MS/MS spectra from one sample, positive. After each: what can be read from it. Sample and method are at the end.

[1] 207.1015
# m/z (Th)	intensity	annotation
71.0494	9	C4H7O+ (loss of C8H8O2)
84.9597	11
105.0698	9	C8H9+ (loss of C4H6O3)
107.0854	14	C8H11+ (loss of C4H4O3)
109.0647	19	C7H9O+ (loss of C5H6O2)
133.1011	11	C10H13+ (loss of C2H2O3)
135.0804	27	C9H11O+ (loss of C3H4O2)
137.0596	83	C8H9O2+ (loss of C4H6O)
149.0598	27	C9H9O2+ (loss of C3H6O)
151.1117	11	C10H15O+ (loss of C2O2)
153.0546	29	C8H9O3+ (loss of C4H6)
161.0961	9	C11H13O+ (loss of CH2O2)
163.0753	100	C10H11O2+ (loss of C2H4O)
207.1013	34	C12H15O3+ precursor
Annotation: The ion is C12H15O3+. Retention 137 s.

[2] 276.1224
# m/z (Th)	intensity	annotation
91.0542	11	C7H7+ (loss of C8H11NO4)
202.1225	100	C13H16NO+ (loss of C2H2O3)
203.1259	5
230.1174	17	C14H16NO2+ (loss of CH2O2)
276.1216	5	C15H18NO4+ precursor
Annotation: C15H18NO4+; most likely C15H17NO4 as [M+H]+. No structure assigned. Retention 137 s.

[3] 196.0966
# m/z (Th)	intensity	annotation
73.0287	7	C3H5O2+ (loss of C7H9NO)
80.0622	5
89.0597	21	C4H9O2+ (loss of C6H5NO)
93.0698	7	C7H9+ (loss of C3H5NO3)
108.0807	68	C7H10N+ (loss of C3H4O3)
109.1012	5	C8H13+ (loss of C2HNO3)
136.0757	19	C8H10NO+ (loss of C2H4O2)
137.0598	20	C8H9O2+ (loss of C2H5NO)
149.0598	65	C9H9O2+ (loss of CH5NO)
150.0632	14
153.0546	23	C8H9O3+ (loss of C2H5N)
164.0706	13	C9H10NO2+ (loss of CH4O)
168.1020	5	C9H14NO2+ (loss of CO)
196.0967	100	C10H14NO3+ precursor
Annotation: The ion is C10H14NO3+. Retention 138 s.

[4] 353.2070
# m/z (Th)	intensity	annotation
110.0600	5	C6H8NO+
126.0913	7	C7H12NO+
136.0756	6	C8H10NO+
138.0913	19	C8H12NO+
140.1069	9	C8H14NO+
166.0862	6	C9H12NO2+ (loss of C9H17NO3)
170.1175	57	C9H16NO2+ (loss of C9H13NO3)
184.0967	9	C9H14NO3+ (loss of C9H15NO2)
196.0967	100	C10H14NO3+ (loss of C8H15NO2)
197.1002	5
210.1124	9	C11H16NO3+ (loss of C7H13NO2)
211.0966	9	C11H15O4+ (loss of C7H14N2O)
335.1961	27	C18H27N2O4+ (loss of H2O)
353.2066	7	C18H29N2O5+ precursor
Annotation: C18H29N2O5+; most likely C18H28N2O5 as [M+H]+. No structure assigned. Retention 138 s.

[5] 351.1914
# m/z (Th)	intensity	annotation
70.0654	10	C4H8N+
72.0811	74	C4H10N+
93.0699	19	C7H9+
98.0600	23	C5H8NO+
116.0706	17	C5H10NO2+
124.0757	9	C7H10NO+
134.0812	100	C5H12NO3+
136.0757	9	C8H10NO+
168.1020	19	C9H14NO2+ (loss of C9H13NO3)
180.1018	41	C10H14NO2+ (loss of C8H13NO3)
190.1226	35	C12H16NO+ (loss of C6H11NO4)
210.1125	11	C11H16NO3+ (loss of C7H11NO2)
333.1802	12	C18H25N2O4+ (loss of H2O)
351.1905	9	C18H27N2O5+ precursor
Annotation: C18H27N2O5+; most likely C18H26N2O5 as [M+H]+. No structure assigned. Retention 139 s.
Ranked candidates for C18H26N2O5 [M+H]+: 0.15 COCCC(NC(=O)C(NC(=O)Cc1ccccc1)C(C)C)C(=O)O | 0.04 COCCNC(=O)COC(=O)C(NC(=O)Cc1ccccc1)C(C)C | 0.81 none of these

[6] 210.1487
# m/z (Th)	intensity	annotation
87.0440	24	C4H7O2+ (loss of C8H13N)
94.0656	11	C6H8N+ (loss of C6H12O2)
122.0965	15	C8H12N+ (loss of C4H8O2)
124.0757	88	C7H10NO+ (loss of C5H10O)
136.0756	32	C8H10NO+ (loss of C4H10O)
140.0707	37	C7H10NO2+ (loss of C5H10)
149.0602	11
150.0912	23	C9H12NO+ (loss of C3H8O)
164.1071	26	C10H14NO+ (loss of C2H6O)
164.1433	66	C11H18N+ (loss of CH2O2)
165.0914	10	C10H13O2+ (loss of C2H7N)
192.1019	18
192.1381	100	C12H18NO+ (loss of H2O)
210.1498	83	C12H20NO2+ precursor
Annotation: C12H20NO2+; most likely C12H19NO2 as [M+H]+. No structure assigned. Retention 139 s.

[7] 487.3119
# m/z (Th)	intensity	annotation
70.0654	9	C4H8N+
72.0811	6	C4H10N+
86.0965	100	C5H12N+
102.0549	4	C4H8NO2+
120.0808	4
124.0757	15	C7H10NO+
132.1019	6	C6H14NO2+
159.0918	7	C10H11N2+
197.1285	5	C10H17N2O2+
199.1803	5	C11H23N2O+
215.1392	22	C10H19N2O3+
243.1337	31	C11H19N2O4+
245.1859	18	C12H25N2O3+
356.2172	3
Annotation: C23H43N4O7+; most likely C23H42N4O7 as [M+H]+. No structure assigned. Retention 140 s.

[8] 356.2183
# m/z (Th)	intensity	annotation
69.0702	3
70.0654	6	C4H8N+
72.0810	3
73.0287	4
84.0445	9	C4H6NO+
86.0965	100	C5H12N+
89.0597	4
112.1120	6	C7H14N+
129.0656	3
132.1019	57	C6H14NO2+
197.1284	29	C10H17N2O2+ (loss of C7H13NO3)
211.1805	5	C12H23N2O+ (loss of C5H7NO4)
225.1238	4	C11H17N2O3+ (loss of C6H13NO2)
Annotation: The ion is C17H30N3O5+. Retention 141 s.

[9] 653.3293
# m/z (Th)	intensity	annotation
70.0654	100	C4H8N+
72.0811	23	C4H10N+
120.0808	21	C8H10N+
127.0866	9	C6H11N2O+
155.0816	11	C7H11N2O2+
157.0973	18	C7H13N2O2+
167.0815	38	C8H11N2O2+
185.0922	22	C8H13N2O3+
224.1032	25	C10H14N3O3+
266.1497	14	C13H20N3O3+
371.1718	14
442.2449	9
449.2397	11	C22H33N4O6+
470.2400	23	C24H32N5O5+ (loss of C9H13NO3)
Annotation: C33H45N6O8+; most likely C33H44N6O8 as [M+H]+. No structure assigned. Class: Carboxylic acids and derivatives. Retention 143 s.
Ranked candidates for C33H44N6O8 [M+H]+: 0.20 CC(C)C(NC(=O)C(CO)NC(=O)C1CCCN1C(=O)CNC(=O)C(N)Cc1ccccc1)C(=O)NC(Cc1ccccc1)C(=O)O (in silico) | 0.80 none of these

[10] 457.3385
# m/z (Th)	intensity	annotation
70.0654	10	C4H8N+
72.0811	22	C4H10N+
86.0965	100	C5H12N+
120.0808	4
132.1019	4
185.1649	26	C10H21N2O+
199.1805	15	C11H23N2O+
213.1599	22	C11H21N2O2+
227.1754	11	C12H23N2O2+
229.1543	3
231.1705	9	C11H23N2O3+
245.1859	18	C12H25N2O3+
326.2429	4
Annotation: C23H45N4O5+; most likely C23H44N4O5 as [M+H]+. No structure assigned. Retention 144 s.

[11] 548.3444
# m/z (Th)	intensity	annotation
70.0654	27	C4H8N+
72.0810	46	C4H10N+
84.0809	8	C5H10N+
86.0965	80	C5H12N+
120.0808	100	C8H10N+
136.0758	8	C8H10NO+
143.1180	43	C7H15N2O+
171.1128	34	C8H15N2O2+
217.1554	11	C10H21N2O3+
233.1649	83	C14H21N2O+
261.1596	89	C15H21N2O2+
332.1968	65	C18H26N3O3+
403.2709	14	C22H35N4O3+ (loss of C6H11NO3)
431.2648	10	C23H35N4O4+ (loss of C5H11NO2)
Annotation: C28H46N5O6+; most likely C28H45N5O6 as [M+H]+. No structure assigned. Retention 144 s.
Ranked candidates for C28H45N5O6 [M+H]+: 0.13 CC(C)CC(NC(=O)C(N)Cc1ccccc1)C(=O)NC(C)C(=O)NC(C(=O)NC(C(=O)O)C(C)C)C(C)C (in silico) | 0.87 none of these

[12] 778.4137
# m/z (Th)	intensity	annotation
70.0655	100	C4H8N+
72.0811	16	C4H10N+
86.0965	58	C5H12N+
125.0710	47	C6H9N2O+
136.0758	53	C8H10NO+
159.0917	37	C10H11N2+
185.1649	32	C10H21N2O+
213.1598	27	C11H21N2O2+
256.1454	46	C15H18N3O+
284.1389	60	C16H18N3O2+
289.1171	20
306.1436	17
385.1877	18
403.1982	82
Annotation: C40H56N7O9+; most likely C40H55N7O9 as [M+H]+. No structure assigned. Class: Polypeptides. Retention 144 s.
Ranked candidates for C40H55N7O9 [M+H]+: 0.11 CCC(C)C(N)C(=O)NC(C(=O)NC(Cc1ccc(O)cc1)C(=O)N1CCCC1C(=O)NC(Cc1c[nH]c2ccccc12)C(=O)NC(C(=O)O)C(C)O)C(C)C | 0.05 CC(C)CC(N)C(=O)NC(C(=O)NC(Cc1ccc(O)cc1)C(=O)N1CCCC1C(=O)NC(Cc1c[nH]c2ccccc12)C(=O)NC(C(=O)O)C(C)O)C(C)C (in silico) | 0.84 none of these

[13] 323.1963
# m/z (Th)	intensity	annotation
95.0855	4
108.0808	68	C7H10N+
124.0757	4	C7H10NO+ (loss of C10H17NO3)
138.0914	10	C8H12NO+ (loss of C9H15NO3)
150.0914	6	C9H12NO+ (loss of C8H15NO3)
156.1020	10	C8H14NO2+ (loss of C9H13NO2)
166.0864	19	C9H12NO2+ (loss of C8H15NO2)
168.1020	100	C9H14NO2+ (loss of C8H13NO2)
169.1055	5
180.1019	56	C10H14NO2+ (loss of C7H13NO2)
245.1647	10	C15H21N2O+ (loss of C2H6O3)
305.1854	16	C17H25N2O3+ (loss of H2O)
Annotation: Best ion formula, uncertain: C17H27N2O4+. Retention 145 s.

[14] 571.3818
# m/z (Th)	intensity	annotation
70.0655	28	C4H8N+
72.0811	56	C4H10N+
86.0965	100	C5H12N+
120.0809	9	C8H10N+
143.1181	14	C7H15N2O+
171.0224	8
171.1129	24	C8H15N2O2+
183.1131	8	C9H15N2O2+
199.1806	14	C11H23N2O+
200.1395	74	C9H18N3O2+
227.1757	14	C12H23N2O2+
228.1345	53	C10H18N3O3+
270.1812	21	C13H24N3O3+
341.2187	34	C16H29N4O4+
Annotation: C27H51N6O7+; most likely C27H50N6O7 as [M+H]+. No structure assigned. Retention 146 s.

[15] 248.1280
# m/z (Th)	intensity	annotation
91.0543	9	C7H7+ (loss of C7H11NO3)
105.0335	34	C7H5O+ (loss of C7H13NO2)
114.0553	6	C5H8NO2+ (loss of C9H10O)
117.0700	4
124.0871	9
202.1227	100	C13H16NO+ (loss of CH2O2)
203.1258	8
214.0649	5
230.1177	42	C14H16NO2+ (loss of H2O)
230.1390	5
248.1281	5	C14H18NO3+ precursor
Annotation: C14H18NO3+; most likely C14H17NO3 as [M+H]+. No structure assigned. Retention 146 s.

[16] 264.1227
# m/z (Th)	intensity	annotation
70.0656	6	C4H8N+ (loss of C10H10O4)
87.0443	6	C4H7O2+ (loss of C10H11NO2)
108.0807	11	C7H10N+ (loss of C7H8O4)
120.0810	9	C8H10N+ (loss of C6H8O4)
122.0604	8	C7H8NO+ (loss of C7H10O3)
137.0462	6
157.1015	5	C12H13+ (loss of C2H5NO4)
172.1120	7	C12H14N+ (loss of C2H4O4)
191.0601	5
200.1069	38	C13H14NO+ (loss of CH2O2 + H2O)
218.1174	13	C13H16NO2+ (loss of CH2O2)
228.1021	100	C14H14NO2+ (loss of 2 H2O)
246.1126	21	C14H16NO3+ (loss of H2O)
264.1241	4	C14H18NO4+ precursor
Annotation: C14H18NO4+; most likely C14H17NO4 as [M+H]+. No structure assigned. Retention 146 s.

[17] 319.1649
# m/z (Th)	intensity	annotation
124.0756	6	C7H10NO+ (loss of C10H13NO3)
148.0756	100	C9H10NO+ (loss of C8H13NO3)
149.0805	4
166.0862	98	C9H12NO2+ (loss of C8H11NO2)
167.0897	4
176.0706	5	C10H10NO2+ (loss of C7H13NO2)
194.0811	57	C10H12NO3+ (loss of C7H11NO)
231.1490	4	C14H19N2O+ (loss of C3H4O3)
259.1437	4
273.1593	22	C16H21N2O2+ (loss of CH2O2)
301.1539	11	C17H21N2O3+ (loss of H2O)
Annotation: The ion is C17H23N2O4+. Retention 147 s.

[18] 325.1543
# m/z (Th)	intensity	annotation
60.0448	5	C2H6NO+
107.0491	11	C7H7O+
108.0809	5	C7H10N+
129.0699	5	C10H9+ (loss of C9H12N2O3)
130.0652	100	C9H8N+ (loss of C10H13NO3)
131.0687	5
132.0808	6	C9H10N+ (loss of C10H11NO3)
156.0810	90	C11H10N+ (loss of C8H11NO3)
168.1021	6	C9H14NO2+ (loss of C10H7NO)
169.1052	7
174.0915	51	C11H12NO+ (loss of C8H9NO2)
191.1180	13	C11H15N2O+ (loss of C8H6O2)
307.1433	14	C19H19N2O2+ (loss of H2O)
325.1550	14	C19H21N2O3+ precursor
Annotation: C19H21N2O3+; most likely C19H20N2O3 as [M+H]+. No structure assigned. Retention 148 s.
Ranked candidates for C19H20N2O3 [M+H]+: 0.14 O=C(Cc1ccc(O)cc1)NC(CO)Cc1c[nH]c2ccccc12 (in silico) | 0.86 none of these

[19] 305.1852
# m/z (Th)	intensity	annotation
95.0855	6	C7H11+
108.0808	6	C7H10N+ (loss of C10H15NO3)
120.0807	3
124.0757	8	C7H10NO+ (loss of C10H15NO2)
138.0914	15	C8H12NO+ (loss of C9H13NO2)
166.0863	22	C9H12NO2+ (loss of C8H13NO)
168.1018	4	C9H14NO2+ (loss of C8H11NO)
180.1020	100	C10H14NO2+ (loss of C7H11NO)
181.1055	10
245.1647	15	C15H21N2O+ (loss of C2H4O2)
305.1860	11	C17H25N2O3+ precursor
Annotation: The ion is C17H25N2O3+. May be an in-source fragment of scan 13. Retention 148 s.

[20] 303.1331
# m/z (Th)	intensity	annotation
124.0757	9	C7H10NO+ (loss of C9H9NO3)
180.1019	33	C10H14NO2+ (loss of C6H5NO2)
212.1071	5	C14H14NO+ (loss of C2H5NO3)
214.1237	5	C14H16NO+ (loss of C2H3NO3)
215.0816	5	C12H11N2O2+ (loss of C4H8O2)
228.0887	4
229.0981	4	C13H13N2O2+ (loss of C3H6O2)
229.1335	16	C14H17N2O+ (loss of C2H2O3)
243.1127	28	C14H15N2O2+ (loss of C2H4O2)
257.1284	100	C15H17N2O2+ (loss of CH2O2)
258.1327	7
285.1230	98	C16H17N2O3+ (loss of H2O)
286.1263	7
303.1340	18	C16H19N2O4+ precursor
Annotation: The ion is C16H19N2O4+. Retention 152 s.

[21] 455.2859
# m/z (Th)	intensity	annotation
70.0655	11	C4H8N+
72.0811	67	C4H10N+
84.0447	4
86.0965	100	C5H12N+
98.0964	8	C6H12N+
120.0810	8	C8H10N+
132.1021	9	C6H14NO2+
171.0226	14
180.1018	7	C10H14NO2+
197.1287	7	C10H17N2O2+
202.0837	8
231.1712	6	C11H23N2O3+
245.1861	6	C12H25N2O3+
324.1920	6	C16H26N3O4+ (loss of C6H13NO2)
Annotation: The ion is C22H39N4O6+. Retention 153 s.

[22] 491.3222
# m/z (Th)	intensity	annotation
70.0655	6	C4H8N+
72.0810	27	C4H10N+
86.0965	100	C5H12N+
120.0808	58	C8H10N+
166.0863	5	C9H12NO2+
185.1649	34	C10H21N2O+
199.1805	4	C11H23N2O+
213.1598	27	C11H21N2O2+
219.1495	12	C13H19N2O+
233.1647	9	C14H21N2O+
245.1860	7	C12H25N2O3+
247.1441	11	C14H19N2O2+
261.1597	4	C15H21N2O2+
279.1698	30	C15H23N2O3+
Annotation: C26H43N4O5+; most likely C26H42N4O5 as [M+H]+. No structure assigned. Retention 153 s.

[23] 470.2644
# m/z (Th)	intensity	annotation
70.0654	7	C4H8N+
83.0857	11	C6H11+
86.0965	27	C5H12N+
126.0914	12	C7H12NO+
130.0652	9	C9H8N+
166.0863	15	C9H12NO2+
180.1019	10	C10H14NO2+
199.1809	7	C11H23N2O+
227.1754	7	C12H23N2O2+
245.1858	5	C12H25N2O3+
345.1811	99	C19H25N2O4+ (loss of C7H11NO)
346.1845	10
426.2385	7	C24H32N3O4+ (loss of C2H4O)
470.2661	100	C26H36N3O5+ precursor
Annotation: The ion is C26H36N3O5+. May be an in-source fragment. Retention 154 s.

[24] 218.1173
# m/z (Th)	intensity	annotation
56.0499	2	C3H6N+ (loss of C10H10O2)
70.0654	1	C4H8N+ (loss of C9H8O2)
105.0334	3	C7H5O+ (loss of C6H11NO)
112.0757	2	C6H10NO+ (loss of C7H6O)
122.0600	2	C7H8NO+ (loss of C6H8O)
129.0697	2	C10H9+ (loss of C3H7NO2)
140.0706	28	C7H10NO2+ (loss of C6H6)
155.0854	2	C12H11+ (loss of CH5NO2)
172.1119	3	C12H14N+ (loss of CH2O2)
173.0960	1	C12H13O+ (loss of CH3NO)
190.0498	4
200.1071	14	C13H14NO+ (loss of H2O)
201.0910	3	C13H13O2+ (loss of NH3)
218.1176	100	C13H16NO2+ precursor
Annotation: C13H16NO2+; most likely C13H15NO2 as [M+H]+. No structure assigned. Retention 155 s.
Ranked candidates for C13H15NO2 [M+H]+: 0.35 3-benzoylazepan-2-one, O=C1NCCCCC1C(=O)c1ccccc1 | 0.04 3-phenacylpiperidin-2-one, O=C(CC1CCCNC1=O)c1ccccc1 (in silico) | 0.61 none of these

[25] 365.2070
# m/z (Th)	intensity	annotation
70.0654	4	C4H8N+
75.0265	16
86.0965	98	C5H12N+
91.0542	7	C7H7+
98.0600	21	C5H8NO+
99.0441	6	C5H7O2+
116.0706	17	C5H10NO2+
126.0551	4	C6H8NO2+
134.0811	100	C5H12NO3+
204.1384	37	C13H18NO+ (loss of C6H11NO4)
232.1332	7	C14H18NO2+ (loss of C5H11NO3)
289.1542	5	C16H21N2O3+ (loss of C3H8O2)
329.1852	6	C19H25N2O3+ (loss of 2 H2O)
347.1962	21	C19H27N2O4+ (loss of H2O)
Annotation: Best formula C19H28N2O5 as [M+H]+; not identified further. Retention 156 s.

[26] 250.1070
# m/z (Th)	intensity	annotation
218.0814	55	C12H12NO3+ (loss of CH4O)
219.0847	3
236.0917	12	C12H14NO4+ (loss of CH2)
250.1073	100	C13H16NO4+ precursor
Annotation: C13H16NO4+; most likely C13H15NO4 as [M+H]+. No structure assigned. Retention 158 s.

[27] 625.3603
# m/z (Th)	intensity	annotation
70.0654	15	C4H8N+
86.0965	22	C5H12N+
120.0809	11	C8H10N+
180.1020	13	C10H14NO2+
231.1127	9	C13H15N2O2+
301.1539	36	C17H21N2O3+
329.1490	11	C18H21N2O4+
343.1657	43	C19H23N2O4+
344.1731	95	C19H24N2O4+•
345.1762	8
468.2493	100	C26H34N3O5+ (loss of C8H15NO2)
469.2538	18
593.3333	78	C33H45N4O6+ (loss of CH4O)
594.3369	9
Annotation: C34H49N4O7+; most likely C34H48N4O7 as [M+H]+. No structure assigned. Retention 159 s.

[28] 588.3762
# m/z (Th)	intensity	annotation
70.0654	100	C4H8N+
72.0810	20	C4H10N+
86.0965	62	C5H12N+
120.0808	14	C8H10N+
183.1494	7	C10H19N2O+
185.1649	20	C10H21N2O+
211.1440	6	C11H19N2O2+
213.1599	24	C11H21N2O2+
215.1399	6	C10H19N2O3+
217.1351	5
229.1547	27	C11H21N2O3+
263.1388	90	C14H19N2O3+
376.2224	8	C20H30N3O4+
501.2382	7
Annotation: C31H50N5O6+; most likely C31H49N5O6 as [M+H]+. No structure assigned. Retention 160 s.

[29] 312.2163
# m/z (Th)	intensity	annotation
69.0702	4	C5H9+
73.0287	5	C3H5O2+
81.0700	14	C6H9+
85.0649	7	C5H9O+
89.0598	4
95.0856	5	C7H11+
99.0804	7	C6H11O+
109.1012	6	C8H13+
111.1168	5	C8H15+
141.0910	17	C8H13O2+ (loss of C9H17NO2)
156.0769	5
172.1333	4	C9H18NO2+ (loss of C8H12O2)
214.1440	7	C11H20NO3+ (loss of C6H10O)
312.2162	100	C17H30NO4+ precursor
Annotation: The ion is C17H30NO4+. Retention 162 s.

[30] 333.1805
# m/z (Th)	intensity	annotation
120.0808	7	C8H10N+
162.0912	6	C10H12NO+ (loss of C8H13NO3)
227.1180	3
228.1255	5
241.1333	3
242.1410	4
243.1494	7	C15H19N2O+ (loss of C3H6O3)
245.1284	9	C14H17N2O2+ (loss of C4H8O2)
257.1647	100	C16H21N2O+ (loss of C2H4O3)
258.1683	8
260.1516	8
301.1540	29	C17H21N2O3+ (loss of CH4O)
302.1616	13	C17H22N2O3+•
333.1803	48	C18H25N2O4+ precursor
Annotation: C18H25N2O4+; most likely C18H24N2O4 as [M+H]+. No structure assigned. Retention 165 s.

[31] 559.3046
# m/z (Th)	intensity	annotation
124.0063	16	C2H6NO3S+
169.0278	36
208.0275	15
209.1325	41
211.1482	12	C16H19+
213.1637	12	C16H21+
227.1432	28	C16H19O+
319.2418	100
320.2452	12
337.2523	99
338.2556	12
380.2949	12
488.2469	22
505.2730	73	C27H41N2O5S+ (loss of 3 H2O)
Annotation: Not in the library, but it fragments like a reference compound (CC(CCC(=O)NC(CS(=O)(=O)O)C(=O)O)C1CCC2C3C(O)CC4CC(O)CCC4(C)C3CC(O)C12C) offset by -0.9840 = +HN -O. Likely C27H46N2O8S, observed as [M+H]+. Reads as O replaced by NH (such as acid to amide). Treat the relationship as a lead only. Retention 167 s.

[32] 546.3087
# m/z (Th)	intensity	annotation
86.0965	9
138.0220	18
156.0326	100	C3H10NO4S+
159.1168	7	C12H15+
171.0222	9
209.1325	20	C16H17+
213.1638	11	C16H21+
227.1430	17	C16H19O+
238.0739	8	C8H16NO5S+
319.2419	25	C24H31+
337.2523	56	C24H33O+
338.2562	7
492.2780	75	C27H42NO5S+ (loss of 3 H2O)
493.2820	9
Annotation: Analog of Cys-CA (CC(CCC(=O)NC(CS)C(=O)O)C1CCC2C3C(O)CC4CC(O)CCC4(C)C3CC(O)C12C); mass difference +34.0055, +H2O2. Ion C27H48NO8S+, neutral C27H47NO8S. Most simply two hydroxyls across a double bond, position undetermined. The link is tentative. Retention 169 s.

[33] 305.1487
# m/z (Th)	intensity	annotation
83.0861	5	C6H11+
126.0920	5	C7H12NO+ (loss of C9H9NO3)
138.0914	12	C8H12NO+ (loss of C8H9NO3)
166.0871	5	C9H12NO2+ (loss of C7H9NO2)
180.1019	76	C10H14NO2+ (loss of C6H7NO2)
181.1051	6
214.1237	6	C14H16NO+ (loss of C2H5NO3)
217.1344	5	C13H17N2O+ (loss of C3H4O3)
242.1179	10	C15H16NO2+ (loss of CH5NO2)
245.1283	63	C14H17N2O2+ (loss of C2H4O2)
259.1443	7	C15H19N2O2+ (loss of CH2O2)
287.1385	100	C16H19N2O3+ (loss of H2O)
288.1429	6
305.1517	35	C16H21N2O4+ precursor
Annotation: The ion is C16H21N2O4+. Retention 169 s.

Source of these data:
Source given for the study: environmental samples
Instrument: Q Exactive
Preparation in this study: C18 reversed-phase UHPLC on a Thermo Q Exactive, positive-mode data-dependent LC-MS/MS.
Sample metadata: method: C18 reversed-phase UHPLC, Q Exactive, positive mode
Study: EMP 500 Metabolomics
Tags: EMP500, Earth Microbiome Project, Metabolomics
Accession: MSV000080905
